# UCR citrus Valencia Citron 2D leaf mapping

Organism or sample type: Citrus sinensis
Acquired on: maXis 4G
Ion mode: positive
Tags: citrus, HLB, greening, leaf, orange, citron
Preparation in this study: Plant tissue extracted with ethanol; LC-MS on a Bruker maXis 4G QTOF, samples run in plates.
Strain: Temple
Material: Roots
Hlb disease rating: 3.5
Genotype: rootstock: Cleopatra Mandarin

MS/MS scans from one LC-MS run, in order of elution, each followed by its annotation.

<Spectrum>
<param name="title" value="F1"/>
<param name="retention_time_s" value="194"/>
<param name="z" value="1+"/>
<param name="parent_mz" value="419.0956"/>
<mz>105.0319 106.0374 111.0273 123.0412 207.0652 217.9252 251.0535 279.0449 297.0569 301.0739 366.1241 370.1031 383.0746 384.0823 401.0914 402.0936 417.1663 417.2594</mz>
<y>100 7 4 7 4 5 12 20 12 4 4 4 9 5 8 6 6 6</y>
<annotation>"C7H5O+" "" "C2H7O5+" "" "C11H11O4+" "" "C12H11O6+ (C8H8O4 lost)" "" "C13H13O8+ (C7H6O2 lost)" "" "" "" "C20H15O8+ (2 H2O lost)" "" "" "" "" ""</annotation>
</Spectrum>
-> Composition C20H19O10+; not identified further. Confidence 0.99.

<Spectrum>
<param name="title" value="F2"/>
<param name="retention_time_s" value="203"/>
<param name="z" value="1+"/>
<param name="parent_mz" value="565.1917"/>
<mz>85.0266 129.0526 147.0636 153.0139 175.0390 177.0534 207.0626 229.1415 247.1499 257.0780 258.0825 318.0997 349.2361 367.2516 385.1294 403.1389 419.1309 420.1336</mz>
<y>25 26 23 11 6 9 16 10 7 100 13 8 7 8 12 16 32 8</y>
<annotation>"C4H5O2+" "C6H9O3+" "C6H11O4+" "" "" "C10H9O3+" "C11H11O4+" "C12H21O4+" "" "C15H13O4+" "" "" "" "" "C14H25O12+ (C13H8O lost)" "" "C21H23O9+ (C6H10O4 lost)" ""</annotation>
</Spectrum>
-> C27H33O13+; most likely C27H32O13 as [M+H]+. No structure assigned. Confidence 0.94.
Chance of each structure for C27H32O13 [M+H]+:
Pinocembrin 7-rhamnosylglucoside, CC1OC(OC2C(Oc3cc(O)c4c(c3)OC(c3ccccc3)CC4=O)OC(CO)C(O)C2O)C(O)C(O)C1O 0.10
CC1OC(OCC2OC(Oc3cc(O)c4c(c3)OC(c3ccccc3)CC4=O)C(O)C(O)C2O)C(O)C(O)C1O 0.08
none of these 0.82

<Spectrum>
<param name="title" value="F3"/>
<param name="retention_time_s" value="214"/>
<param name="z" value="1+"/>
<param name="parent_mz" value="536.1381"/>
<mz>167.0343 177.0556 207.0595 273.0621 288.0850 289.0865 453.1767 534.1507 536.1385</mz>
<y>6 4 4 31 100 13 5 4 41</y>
<annotation>"" "" "" "C14H11NO5+•" "C15H14NO5+" "" "" "" "C24H26NO13+ (precursor)"</annotation>
</Spectrum>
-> C24H26NO13+; most likely C24H25NO13 as [M+H]+. No structure assigned. Confidence 0.91.

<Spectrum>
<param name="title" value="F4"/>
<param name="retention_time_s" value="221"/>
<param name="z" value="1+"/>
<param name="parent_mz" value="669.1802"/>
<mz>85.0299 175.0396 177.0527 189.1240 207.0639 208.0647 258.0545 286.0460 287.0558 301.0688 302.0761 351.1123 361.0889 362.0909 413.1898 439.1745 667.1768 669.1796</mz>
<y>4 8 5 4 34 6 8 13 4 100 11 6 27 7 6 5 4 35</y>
<annotation>"" "" "C10H9O3+" "" "C11H11O4+" "" "" "C15H10O6+•" "" "C16H13O6+" "C16H14O6+•" "" "C18H17O8+" "" "" "C25H27O7+" "" ""</annotation>
</Spectrum>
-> C33H33O15+; most likely C33H32O15 as [M+H]+. No structure assigned. Confidence 0.91.
Chance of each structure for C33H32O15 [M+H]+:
COc1cc(-c2cc(=O)c3c(O)cc(OC4OC(COC(=O)C=Cc5cc(OC)c(O)c(OC)c5)C(O)C(O)C4O)cc3o2)ccc1O (in silico) 0.15
COc1cc(C=CC(=O)OCC2OC(Oc3cc4oc(-c5ccc(O)cc5)cc(=O)c4c(O)c3OC)C(O)C(O)C2O)cc(OC)c1O 0.05
COc1cc(C=CC(=O)OCC2OC(Oc3cc(OC)c4c(=O)cc(-c5ccc(O)c(O)c5)oc4c3)C(O)C(O)C2O)cc(OC)c1O (in silico) 0.04
none of these 0.76

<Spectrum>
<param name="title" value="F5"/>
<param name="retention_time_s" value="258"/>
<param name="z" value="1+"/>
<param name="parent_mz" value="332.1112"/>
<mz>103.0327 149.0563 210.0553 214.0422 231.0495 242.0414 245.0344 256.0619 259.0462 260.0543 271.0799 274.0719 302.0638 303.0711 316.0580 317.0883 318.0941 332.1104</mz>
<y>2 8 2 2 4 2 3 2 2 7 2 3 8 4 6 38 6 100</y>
<annotation>"" "" "" "" "" "C13H8NO4+ (C4H10O2 lost)" "" "" "" "C13H10NO5+ (C4H8O lost)" "" "" "C15H12NO6+ (C2H6 lost)" "" "" "C16H15NO6+•" "" "C17H18NO6+ (precursor)"</annotation>
</Spectrum>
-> C17H18NO6+; most likely C17H17NO6 as [M+H]+. No structure assigned. Confidence 0.95.

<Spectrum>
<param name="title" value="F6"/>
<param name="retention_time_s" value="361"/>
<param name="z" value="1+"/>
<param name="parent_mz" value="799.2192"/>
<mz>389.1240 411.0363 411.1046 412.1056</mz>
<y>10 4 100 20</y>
<annotation>"C13H25O13+" "" "" ""</annotation>
</Spectrum>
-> Composition C40H40NaO16+; not identified further. Confidence 0.98.

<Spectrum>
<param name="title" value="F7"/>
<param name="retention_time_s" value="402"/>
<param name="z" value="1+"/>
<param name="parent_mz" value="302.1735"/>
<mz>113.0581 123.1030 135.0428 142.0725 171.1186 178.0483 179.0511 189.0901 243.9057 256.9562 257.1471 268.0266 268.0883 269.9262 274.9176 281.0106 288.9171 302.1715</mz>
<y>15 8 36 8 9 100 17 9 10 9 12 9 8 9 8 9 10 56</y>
<annotation>"C6H9O2+ (C12H15NO lost)" "" "C8H7O2+ (C10H17NO lost)" "" "" "C9H8NO3+ (C9H16 lost)" "" "C12H13O2+ (C6H11NO lost)" "" "" "" "" "" "" "" "" "" "C18H24NO3+ (precursor)"</annotation>
</Spectrum>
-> Composition C18H24NO3+; not identified further. Confidence 0.93.

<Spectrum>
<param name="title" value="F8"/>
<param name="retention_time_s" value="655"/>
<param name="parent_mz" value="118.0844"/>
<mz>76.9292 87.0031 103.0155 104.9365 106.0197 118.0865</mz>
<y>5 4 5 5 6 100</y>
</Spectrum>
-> No confident match or formula.

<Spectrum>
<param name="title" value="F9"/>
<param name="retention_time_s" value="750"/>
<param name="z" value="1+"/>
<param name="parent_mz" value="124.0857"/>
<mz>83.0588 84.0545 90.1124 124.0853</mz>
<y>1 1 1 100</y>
<annotation>"C4H7N2+ (C2H3N lost)" "C3H6N3+ (C3H4 lost)" "" "C6H10N3+ (precursor)"</annotation>
</Spectrum>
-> Composition C6H10N3+; not identified further. Confidence 0.99.
